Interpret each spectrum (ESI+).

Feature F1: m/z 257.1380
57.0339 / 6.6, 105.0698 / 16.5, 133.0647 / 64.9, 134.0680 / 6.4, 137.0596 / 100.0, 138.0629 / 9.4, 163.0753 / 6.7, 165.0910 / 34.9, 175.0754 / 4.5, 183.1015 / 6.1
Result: The ion is C13H21O5+. Elutes at 99 s.
Peak formulas, by exact mass: m/z 183.1015 C10H15O3+; m/z 175.0754 C11H11O2+; m/z 165.0910 C10H13O2+; m/z 163.0753 C10H11O2+; m/z 137.0596 C8H9O2+; m/z 133.0647 C9H9O+; m/z 105.0698 C8H9+; m/z 57.0339 C3H5O+

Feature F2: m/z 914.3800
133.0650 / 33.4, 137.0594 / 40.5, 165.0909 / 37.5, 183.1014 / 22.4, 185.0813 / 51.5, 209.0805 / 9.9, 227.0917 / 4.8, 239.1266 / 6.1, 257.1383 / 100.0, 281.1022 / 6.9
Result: No annotation. Elutes at 100 s.

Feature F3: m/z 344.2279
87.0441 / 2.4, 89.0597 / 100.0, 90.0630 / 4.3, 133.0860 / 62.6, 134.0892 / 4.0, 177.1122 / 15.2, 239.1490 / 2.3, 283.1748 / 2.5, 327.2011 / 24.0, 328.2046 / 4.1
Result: heptaethylene glycol, OCCOCCOCCOCCOCCOCCOCCO; C14H30O8, [M+NH4]+. No standard was run. Class: Organooxygen compounds. Elutes at 100 s.
Chance of each structure for C14H30O8 [M+NH4]+: 0.96 heptaethylene glycol, OCCOCCOCCOCCOCCOCCOCCO; 0.04 none of these
Peak formulas, by exact mass: m/z 327.2011 C14H31O8+; m/z 177.1122 C8H17O4+ (piece *CCOCCOCCOCCO); m/z 89.0597 C4H9O2+ (piece *CCOCCO)

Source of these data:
Sample origin: Homo sapiens
Instrument: Q Exactive
Time: day 5
Material: oral cavity swab
Method: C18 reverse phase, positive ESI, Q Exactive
Extract: ethanol-water (9:1)
Keywords: SEED, untargeted metabolomics, fecal
Repository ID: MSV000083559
